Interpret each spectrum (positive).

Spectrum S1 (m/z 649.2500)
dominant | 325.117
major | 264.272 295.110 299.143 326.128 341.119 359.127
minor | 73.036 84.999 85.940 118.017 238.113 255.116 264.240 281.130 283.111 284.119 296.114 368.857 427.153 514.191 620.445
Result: Unknown. RT 212 s.

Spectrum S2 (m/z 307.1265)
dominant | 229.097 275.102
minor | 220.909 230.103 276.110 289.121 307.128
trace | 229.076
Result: Likely formula C15H18N2O5 ([M+H]+, ion C15H19N2O5+). RT 212 s.
Fragment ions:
- m/z 229.097 C13H13N2O2+ (C2H6O3 lost)
- m/z 230.103 C10H16NO5+ (C5H3N lost)
- m/z 275.102 C14H15N2O4+ (CH4O lost)
- m/z 276.110 C14H16N2O4+•
- m/z 307.128 C15H19N2O5+ precursor

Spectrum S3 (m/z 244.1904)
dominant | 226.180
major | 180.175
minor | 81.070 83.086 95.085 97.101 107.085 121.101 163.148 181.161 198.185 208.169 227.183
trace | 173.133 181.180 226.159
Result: Likely formula C13H25NO3 ([M+H]+, ion C13H26NO3+). RT 217 s.
Chance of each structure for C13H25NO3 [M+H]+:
- 0.21 13-amino-13-oxotridecanoic acid, NC(=O)CCCCCCCCCCCC(=O)O (in silico)
- 0.79 none of these
Fragment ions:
- m/z 81.070 C6H9+
- m/z 83.086 C6H11+
- m/z 95.085 C7H11+
- m/z 97.101 C7H13+
- m/z 107.085 C8H11+
- m/z 121.101 C9H13+
- m/z 163.148 C12H19+ (CH7NO3 lost)
- m/z 173.133 C13H17+ (H9NO3 lost)
- m/z 180.175 C12H22N+ (CH2O2 + H2O lost)
- m/z 198.185 C12H24NO+ (CH2O2 lost)
- m/z 208.169 C13H22NO+ (2 H2O lost)
- m/z 226.180 C13H24NO2+ (H2O lost)

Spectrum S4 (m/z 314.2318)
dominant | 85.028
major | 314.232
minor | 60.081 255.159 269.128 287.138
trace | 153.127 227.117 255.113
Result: Level 3: CAR 10:1 | C17H31NO4 | [M+H]+. RT 220 s.
Fragment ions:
- m/z 60.081 C3H10N+
- m/z 85.028 C4H5O2+
- m/z 153.127 C10H17O+
- m/z 255.159 C14H23O4+ (C3H9N lost)
- m/z 314.232 C17H32NO4+ precursor

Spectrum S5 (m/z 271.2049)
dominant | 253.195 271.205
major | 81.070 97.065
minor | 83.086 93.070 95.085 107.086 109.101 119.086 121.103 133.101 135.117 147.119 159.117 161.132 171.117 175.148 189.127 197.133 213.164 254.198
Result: Composition C19H27O+; not identified further. RT 223 s.
Chance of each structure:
- 0.30 Dehydroepiandrosterone, CC12CCC3C(CC=C4CC(O)CCC43C)C1CCC2=O as [M+H-H2O]+
- 0.07 CC12CCCC=C1CCC1C2=CCC2(C)C(=O)CCC12 as [M+H]+
- 0.05 CC12CCC3C(C(O)C=C4CCCCC43C)C1CCC2=O as [M+H-H2O]+
- 0.04 CC12CCC3C(CC=C4CCCC(O)C43C)C1CCC2=O as [M+H-H2O]+
- 0.03 CC12CCC3C(CC=C4CCC(O)CC43C)C1CCC2=O as [M+H-H2O]+
- 0.51 none of these
Fragment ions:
- m/z 81.070 C6H9+
- m/z 83.086 C6H11+
- m/z 93.070 C7H9+
- m/z 95.085 C7H11+
- m/z 97.065 C6H9O+
- m/z 107.086 C8H11+
- m/z 109.101 C8H13+
- m/z 119.086 C9H11+
- m/z 133.101 C10H13+
- m/z 135.117 C10H15+
- m/z 159.117 C12H15+
- m/z 161.132 C12H17+
- m/z 171.117 C13H15+
- m/z 175.148 C13H19+ (C6H8O lost)
- m/z 189.127 C13H17O+ (C6H10 lost)
- m/z 197.133 C15H17+ (C4H10O lost)
- m/z 213.164 C16H21+ (C3H6O lost)
- m/z 253.195 C19H25+ (H2O lost)
- m/z 271.205 C19H27O+ precursor

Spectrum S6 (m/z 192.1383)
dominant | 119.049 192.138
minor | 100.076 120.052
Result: Composition C12H18NO+; not identified further. RT 225 s.
Fragment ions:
- m/z 100.076 C5H10NO+ (C7H8 lost)
- m/z 119.049 C8H7O+ (C4H11N lost)
- m/z 192.138 C12H18NO+ precursor

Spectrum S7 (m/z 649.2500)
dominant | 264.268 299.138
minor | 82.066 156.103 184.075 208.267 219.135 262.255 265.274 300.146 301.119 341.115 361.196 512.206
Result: No confident match or formula. RT 226 s.

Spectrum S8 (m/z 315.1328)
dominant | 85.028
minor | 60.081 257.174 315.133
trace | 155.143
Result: Composition C17H19N2O4+; not identified further. RT 227 s.
Fragment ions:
- m/z 60.081 C3H10N+
- m/z 85.028 C4H5O2+
- m/z 315.133 C17H19N2O4+ precursor

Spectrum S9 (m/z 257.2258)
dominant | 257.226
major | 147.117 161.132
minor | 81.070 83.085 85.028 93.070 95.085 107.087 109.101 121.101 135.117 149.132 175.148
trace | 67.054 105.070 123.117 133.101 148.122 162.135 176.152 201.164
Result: Composition C19H29+; not identified further. RT 228 s.
Chance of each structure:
- 0.15 Androstane-3,17-diol, CC12CCC3C(CCC4CC(O)CCC43C)C1CCC2O as [M+H-2H2O]+
- 0.09 CC12CCCC1C1CC=C3CC(O)CCC3(C)C1CC2 as [M+H-H2O]+
- 0.09 CC12CCCC=C1CCC1C2CCC2(C)C(O)CCC12 as [M+H-H2O]+
- 0.67 none of these
Fragment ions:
- m/z 67.054 C5H7+
- m/z 81.070 C6H9+
- m/z 83.085 C6H11+
- m/z 93.070 C7H9+
- m/z 95.085 C7H11+
- m/z 105.070 C8H9+
- m/z 109.101 C8H13+
- m/z 121.101 C9H13+
- m/z 123.117 C9H15+
- m/z 133.101 C10H13+
- m/z 135.117 C10H15+
- m/z 147.117 C11H15+
- m/z 149.132 C11H17+
- m/z 161.132 C12H17+ (C7H12 lost)
- m/z 175.148 C13H19+ (C6H10 lost)
- m/z 201.164 C15H21+ (C4H8 lost)
- m/z 257.226 C19H29+ precursor

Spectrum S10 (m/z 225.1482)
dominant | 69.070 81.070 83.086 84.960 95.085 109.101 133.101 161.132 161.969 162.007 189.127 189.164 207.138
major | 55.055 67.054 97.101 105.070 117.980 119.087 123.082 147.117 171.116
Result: Composition C13H21O3+; not identified further. RT 229 s.
Chance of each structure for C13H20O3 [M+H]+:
- 0.11 Methyl jasmonate, CCC=CCC1C(=O)CCC1CC(=O)OC
- 0.89 none of these
Fragment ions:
- m/z 55.055 C4H7+
- m/z 67.054 C5H7+
- m/z 69.070 C5H9+
- m/z 81.070 C6H9+
- m/z 83.086 C6H11+
- m/z 95.085 C7H11+
- m/z 97.101 C7H13+
- m/z 105.070 C8H9+
- m/z 109.101 C8H13+
- m/z 133.101 C10H13+ (C3H8O3 lost)
- m/z 147.117 C11H15+ (C2H6O3 lost)
- m/z 161.132 C12H17+ (CH2O2 + H2O lost)
- m/z 171.116 C13H15+ (3 H2O lost)
- m/z 189.127 C13H17O+ (2 H2O lost)
- m/z 207.138 C13H19O2+ (H2O lost)

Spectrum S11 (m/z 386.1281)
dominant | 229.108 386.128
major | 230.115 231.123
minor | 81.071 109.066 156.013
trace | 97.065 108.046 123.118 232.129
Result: Likely formula C18H19N5O3S ([M+H]+, ion C18H20N5O3S+). Likely class: Benzene and substituted derivatives. RT 229 s.
Chance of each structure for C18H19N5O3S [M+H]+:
- 0.11 Nc1ccc(S(=O)(=O)Nc2nc3ccccc3nc2N2CCOCC2)cc1
- 0.89 none of these
Fragment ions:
- m/z 81.071 C6H9+
- m/z 97.065 C6H9O+
- m/z 109.066 C7H9O+
- m/z 229.108 C12H13N4O+
- m/z 230.115 C12H14N4O+•
- m/z 231.123 C12H15N4O+
- m/z 386.128 C18H20N5O3S+ precursor

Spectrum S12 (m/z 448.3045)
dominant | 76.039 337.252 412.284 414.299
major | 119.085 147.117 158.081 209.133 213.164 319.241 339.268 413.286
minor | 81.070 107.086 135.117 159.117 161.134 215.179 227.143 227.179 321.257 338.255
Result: Composition C26H42NO5+; not identified further. RT 231 s.
Fragment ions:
- m/z 76.039 C2H6NO2+
- m/z 81.070 C6H9+
- m/z 107.086 C8H11+
- m/z 119.085 C9H11+
- m/z 135.117 C10H15+
- m/z 147.117 C11H15+
- m/z 158.081 C7H12NO3+
- m/z 159.117 C12H15+
- m/z 209.133 C16H17+
- m/z 213.164 C16H21+
- m/z 215.179 C16H23+
- m/z 227.143 C16H19O+
- m/z 227.179 C17H23+
- m/z 319.241 C24H31+
- m/z 321.257 C24H33+
- m/z 337.252 C24H33O+
- m/z 339.268 C24H35O+
- m/z 412.284 C26H38NO3+ (2 H2O lost)

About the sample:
Organism: Homo sapiens
MS platform: Q Exactive
Preparation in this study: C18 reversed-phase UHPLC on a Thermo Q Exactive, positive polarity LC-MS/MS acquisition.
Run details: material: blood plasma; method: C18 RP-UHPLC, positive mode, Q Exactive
Study: ONR HumanStudy
Tags: Sleep
